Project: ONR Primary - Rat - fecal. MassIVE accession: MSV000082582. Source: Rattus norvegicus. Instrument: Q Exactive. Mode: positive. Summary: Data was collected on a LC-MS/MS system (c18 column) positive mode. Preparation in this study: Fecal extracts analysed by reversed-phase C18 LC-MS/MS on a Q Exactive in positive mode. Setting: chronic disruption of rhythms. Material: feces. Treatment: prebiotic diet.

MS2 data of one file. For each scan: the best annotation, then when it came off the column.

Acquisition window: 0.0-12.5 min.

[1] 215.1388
{"msms": {"55.0548": [5, "C4H7+"],"70.0653": [10, "C4H8N+ pyrrolinium (proline/pyrrolidine immonium)"],"72.0810": [48, "C4H10N+ valine immonium"],"84.0808": [3, "C5H10N+"],"84.9599": 12,"100.0756": 3,"116.0705": [100, "C5H10NO2+ (C5H9NO lost)"],"117.0736": 4,"176.9382": 13,"215.1400": [5, "C10H19N2O3+ precursor"]}}
[2] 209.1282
{"msms": {"55.0547": [13, "C4H7+"],"83.0495": [4, "C5H7O+"],"84.9599": 4,"86.0604": 3,"87.0441": [100, "C4H7O2+"],"101.0598": [30, "C5H9O2+"],"109.0759": [23, "C6H9N2+"],"110.0602": [17, "C6H8NO+ (C5H9NO lost)"],"123.0916": [86, "C7H11N2+ (C4H6O2 lost)"],"137.1073": [5, "C8H13N2+ (C3H4O2 lost)"],"149.1075": [5, "C9H13N2+ (C2H4O2 lost)"],"193.1090": 6,"209.1284": [77, "C11H17N2O2+ precursor"]}}
[3] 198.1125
{"msms": {"59.9348": 5,"74.0969": [51, "C4H12N+"],"98.0602": [13, "C5H8NO+"],"100.0755": [12, "C5H10NO+ (C5H6O2 lost)"],"107.8958": 6,"152.1076": [7, "C9H14NO+ (CH2O2 lost)"],"171.0720": 6,"180.1000": 9,"180.1144": 8,"198.1120": [100, "C10H16NO3+ precursor"]}}
[4] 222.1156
{"msms": {"55.0547": [7, "C4H7+"],"56.0500": [13, "C3H6N+"],"61.0111": [31, "C2H5S+"],"70.0654": [4, "C4H8N+"],"82.0652": 3,"83.0493": [4, "C5H7O+"],"84.0809": 3,"95.0855": [4, "C7H11+"],"101.0597": [23, "C5H9O2+"],"104.0528": [6, "C4H10NS+"],"105.0369": [47, "C4H9OS+"],"110.0964": [8, "C7H12N+"],"112.0756": 2,"122.0635": [4, "C4H12NOS+"],"138.0913": [74, "C8H12NO+ (CH8O2S lost)"],"156.1020": [64, "C8H14NO2+ (CH6OS lost)"],"186.0946": [4, "C9H16NOS+ (2 H2O lost)"],"204.1053": [24, "C9H18NO2S+ (H2O lost)"],"222.1159": [100, "C9H20NO3S+ precursor"]}}
[5] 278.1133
{"msms": {"186.1023": 3,"198.1022": [9, "C12H12N3+ (CH4O4 lost)"],"216.1134": [100, "C12H14N3O+ (CH2O3 lost)"],"217.1169": 4,"242.0923": [32, "C13H12N3O2+ (2 H2O lost)"],"260.1035": [16, "C13H14N3O3+ (H2O lost)"],"278.1133": [12, "C13H16N3O4+ precursor"]}}
[6] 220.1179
{"msms": {"69.0702": [4, "C5H9+"],"72.0447": [9, "C3H6NO+"],"85.0649": [8, "C5H9O+"],"86.0964": [3, "C5H12N+"],"90.0550": [100, "C3H8NO2+"],"95.0491": [4, "C6H7O+"],"98.0236": [8, "C4H4NO2+"],"103.0753": [8, "C5H11O2+"],"116.0342": [16, "C4H6NO3+"],"124.0757": [14, "C7H10NO+ (C2H8O4 lost)"],"142.0863": [7, "C7H12NO2+ (C2H6O3 lost)"],"166.0862": [3, "C9H12NO2+ (3 H2O lost)"],"174.1126": [3, "C8H16NO3+ (CH2O2 lost)"],"184.0968": [22, "C9H14NO3+ (2 H2O lost)"],"202.1073": [31, "C9H16NO4+ (H2O lost)"],"220.1181": [26, "C9H18NO5+ precursor"]}}
[7] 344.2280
{"msms": {"70.0652": 4,"89.0598": [100, "C4H9O2+"],"108.9618": 5,"133.0860": [64, "C6H13O3+"],"177.1122": [11, "C8H17O4+"],"313.3021": 5,"327.2012": [25, "C14H31O8+ (NH3 lost)"]}}
[8] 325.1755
{"msms": {"84.0809": [45, "C5H10N+"],"94.9734": 4,"101.0598": [6, "C5H9O2+"],"112.0756": [75, "C6H10NO+"],"113.0793": 4,"130.0863": [100, "C6H12NO2+"],"140.0706": [55, "C7H10NO2+"],"200.8203": 3,"218.7710": 3,"307.1645": [15, "C16H23N2O4+ (H2O lost)"],"325.1758": [62, "C16H25N2O5+ precursor"]}}
[9] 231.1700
{"msms": {"57.0705": [25, "C4H9+"],"78.0810": 4,"84.0808": [100, "C5H10N+"],"84.9553": 5,"84.9599": 17,"85.0654": [6, "C5H9O+"],"126.0916": [44, "C7H12NO+"],"129.1022": [75, "C6H13N2O+"],"130.0859": [39, "C6H12NO2+"],"147.1136": [26, "C6H15N2O2+ (C5H8O lost)"],"192.9109": 25,"195.1487": [6, "C11H19N2O+ (2 H2O lost)"],"210.9214": 9,"215.9524": 4,"231.1708": [35, "C11H23N2O3+ precursor"]}}
[10] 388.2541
{"msms": {"87.0441": 3,"89.0598": [100, "C4H9O2+"],"133.0860": [59, "C6H13O3+"],"177.1123": [16, "C8H17O4+"],"371.2275": [16, "C16H35O9+ (NH3 lost)"]}}
[11] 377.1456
{"msms": {"57.0342": [4, "C3H5O+"],"69.0340": [6, "C4H5O+"],"99.0445": [11, "C5H7O2+"],"172.0878": [10, "C10H10N3+"],"243.0878": [93, "C12H11N4O2+"],"244.0911": 3,"359.1378": 3,"377.1464": [100, "C17H21N4O6+ precursor"]}}
[12] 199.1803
{"msms": {"51.9644": 4,"74.0967": [100, "C4H12N+"],"84.0445": [7, "C4H6NO+"],"88.9685": 4,"100.0758": [30, "C5H10NO+ (C6H13N lost)"],"128.9508": 23,"135.9454": 6,"146.9612": 7,"158.9614": 6,"199.1803": [21, "C11H23N2O+ precursor"]}}
[13] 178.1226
{"msms": {"58.0656": [19, "C3H8N+"],"88.0217": 11,"91.0543": [11, "C7H7+ (C4H9NO lost)"],"94.0681": 4,"119.0492": [49, "C8H7O+ (C3H9N lost)"],"131.9744": 25,"135.0919": 8,"155.9745": 6,"159.9693": 6,"161.0590": 5,"178.1226": [100, "C11H16NO+ precursor"]}}
[14] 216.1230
{"msms": {"55.0548": [4, "C4H7+"],"60.0450": 2,"70.0657": [4, "C4H8N+"],"72.0810": [25, "C4H10N+"],"74.0604": [3, "C3H8NO+"],"74.0967": [3, "C4H12N+"],"83.0494": [3, "C5H7O+"],"84.0810": [4, "C5H10N+"],"94.9012": 2,"98.0596": [2, "C5H8NO+"],"100.0759": [9, "C5H10NO+"],"101.0598": [16, "C5H9O2+"],"112.0757": [4, "C6H10NO+"],"116.0706": [58, "C5H10NO2+"],"117.0741": 3,"130.0865": [13, "C6H12NO2+ (C4H6O2 lost)"],"156.1026": [3, "C8H14NO2+ (C2H4O2 lost)"],"197.2029": 2,"216.1232": [100, "C10H18NO4+ precursor"]}}
[15] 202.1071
{"msms": {"57.0703": [4, "C4H9+"],"67.0544": [2, "C5H7+"],"69.0703": [9, "C5H9+"],"70.0291": [3, "C3H4NO+"],"72.0447": [10, "C3H6NO+"],"73.0287": [13, "C3H5O2+"],"83.9132": 2,"85.0647": [4, "C5H9O+"],"86.0967": [13, "C5H12N+"],"88.0395": [8, "C3H6NO2+"],"90.0549": [3, "C3H8NO2+"],"95.0492": [11, "C6H7O+"],"98.0238": [25, "C4H4NO2+"],"100.0393": [13, "C4H6NO2+"],"113.0597": [4, "C6H9O2+ (C3H7NO2 lost)"],"116.0341": [28, "C4H6NO3+ (C5H10O lost)"],"124.0760": [26, "C7H10NO+ (C2H6O3 lost)"],"132.1018": [3, "C6H14NO2+ (C3H2O2 lost)"],"132.9694": 2,"142.0865": [33, "C7H12NO2+ (C2H4O2 lost)"],"148.8231": 2,"156.1019": [2, "C8H14NO2+ (CH2O2 lost)"],"156.1386": 11,"160.0974": [14, "C7H14NO3+ (C2H2O lost)"],"166.0861": [4, "C9H12NO2+ (2 H2O lost)"],"174.1120": [3, "C8H16NO3+ (CO lost)"],"184.0971": [32, "C9H14NO3+ (H2O lost)"],"202.1073": [100, "C9H16NO4+ precursor"]}}
[16] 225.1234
{"msms": {"55.0548": [8, "C4H7+"],"56.0498": [1, "C3H6N+"],"63.0068": [3, "CH3O3+"],"69.0339": [2, "C4H5O+"],"83.0493": [5, "C5H7O+"],"85.0286": [1, "C4H5O2+"],"93.0697": [1, "C7H9+"],"98.0966": [1, "C6H12N+"],"101.0598": [15, "C5H9O2+"],"107.0326": 4,"108.0444": [10, "C6H6NO+"],"109.0757": [2, "C6H9N2+"],"111.0442": [2, "C6H7O2+"],"114.0913": [1, "C6H12NO+"],"121.0644": [1, "C8H9O+"],"123.0916": [14, "C7H11N2+"],"126.0551": [17, "C6H8NO2+ (C5H9NO lost)"],"135.0912": [3, "C8H11N2+ (C3H6O3 lost)"],"138.0912": [7, "C8H12NO+ (C3H5NO2 lost)"],"141.0665": [1, "C6H9N2O2+ (C5H8O lost)"],"156.1020": [5, "C8H14NO2+ (C3H3NO lost)"],"157.1058": 1,"165.1019": [1, "C9H13N2O+ (C2H4O2 lost)"],"179.1179": [12, "C10H15N2O+ (CH2O2 lost)"],"181.1335": [10, "C10H17N2O+ (CO2 lost)"],"190.0866": [1, "C11H12NO2+ (H2O + NH3 lost)"],"208.0966": [3, "C11H14NO3+ (NH3 lost)"],"225.1234": [100, "C11H17N2O3+ precursor"]}}
[17] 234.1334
{"msms": {"55.0545": 4,"74.0602": [17, "C3H8NO+"],"80.9374": 3,"84.0810": [15, "C5H10N+"],"100.0755": [13, "C5H10NO+"],"101.0594": [21, "C5H9O2+"],"112.0754": [25, "C6H10NO+"],"116.0707": [12, "C5H10NO2+"],"130.0863": [19, "C6H12NO2+"],"132.1013": 3,"138.0912": [6, "C8H12NO+ (C2H8O4 lost)"],"156.1019": [87, "C8H14NO2+ (C2H6O3 lost)"],"174.1126": [58, "C8H16NO3+ (C2H4O2 lost)"],"187.0028": 3,"187.1442": 5,"192.1229": [44, "C8H18NO4+ (C2H2O lost)"],"193.9297": 18,"198.1127": [5, "C10H16NO3+ (2 H2O lost)"],"211.9404": 12,"216.1232": [100, "C10H18NO4+ (H2O lost)"],"234.1334": [16, "C10H20NO5+ precursor"]}}

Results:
1 (215.1388): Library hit: Valylproline; C10H18N2O3; [M+H]+; CC(C)C(N)C(=O)N1CCCC1C(=O)O. RT = 30 s
2 (209.1282): The ion is C11H17N2O2+. RT = 25 s
3 (198.1125): The ion is C10H16NO3+. RT = 62 s
4 (222.1156): Likely formula C9H19NO3S ([M+H]+, ion C9H20NO3S+). RT = 26 s
5 (278.1133): Likely formula C13H15N3O4 ([M+H]+, ion C13H16N3O4+). RT = 137 s
6 (220.1179): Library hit: pantothenic acid; C9H17NO5; [M+H]+; CC(C)(CO)C(O)C(=O)NCCC(=O)O. RT = 31 s
7 (344.2280): heptaethylene glycol, OCCOCCOCCOCCOCCOCCOCCO; C14H30O8, [M+NH4]+. No standard was run. RT = 133 s.
Structure candidates for C14H30O8 [M+NH4]+, most likely first: heptaethylene glycol, OCCOCCOCCOCCOCCOCCOCCO 0.95; other 0.05
8 (325.1755): Ion formula probably C16H25N2O5+. RT = 145 s
9 (231.1700): Likely formula C11H22N2O3 ([M+H]+, ion C11H23N2O3+). RT = 31 s.
Structure candidates for C11H22N2O3 [M+H]+, most likely first: 6-amino-2-(3-methylbutanoylamino)hexanoic acid, CC(C)CC(=O)NC(CCCCN)C(=O)O 0.12; Lys-C5:0, CCCCC(=O)NC(CCCCN)C(=O)O (in silico) 0.12; 2-amino-6-(pentanoylamino)hexanoic acid, CCCCC(=O)NCCCCC(N)C(=O)O (in silico) 0.03; other 0.73
10 (388.2541): Octaethylene glycol, OCCOCCOCCOCCOCCOCCOCCOCCO; C16H34O9, [M+NH4]+. No standard was run. Class: Organooxygen compounds. RT = 148 s.
Structure candidates for C16H34O9 [M+NH4]+, most likely first: Octaethylene glycol, OCCOCCOCCOCCOCCOCCOCCOCCO 0.90; other 0.10
11 (377.1456): [M+H]+, C17H20N4O6, Cc1cc2nc3c(O)nc(=O)nc-3n(CC(O)C(O)C(O)CO)c2cc1C, Riboflavin [level 2]. RT = 149 s
12 (199.1803): Likely formula C11H22N2O ([M+H]+, ion C11H23N2O+). RT = 39 s.
Structure candidates for C11H22N2O [M+H]+, most likely first: 3-cyclohexyl-1,1-diethylurea, CCN(CC)C(=O)NC1CCCCC1 0.18; other 0.82
13 (178.1226): The ion is C11H16NO+. RT = 62 s.
Structure candidates for C11H16NO [M]+, most likely first: trimethyl(phenacyl)azanium, C[N+](C)(C)CC(=O)c1ccccc1 0.23; (3-formylphenyl)methyl-trimethylazanium, C[N+](C)(C)Cc1cccc(C=O)c1 0.18; (2-formylphenyl)methyl-trimethylazanium, C[N+](C)(C)Cc1ccccc1C=O 0.17; (4-formylphenyl)methyl-trimethylazanium, C[N+](C)(C)Cc1ccc(C=O)cc1 0.04; other 0.38
14 (216.1230): Ion formula probably C10H18NO4+. RT = 32 s
15 (202.1071): The ion is C9H16NO4+. RT = 32 s
16 (225.1234): Likely formula C11H16N2O3 ([M+H]+, ion C11H17N2O3+). RT = 24 s
17 (234.1334): Likely formula C10H19NO5 ([M+H]+, ion C10H20NO5+). RT = 32 s
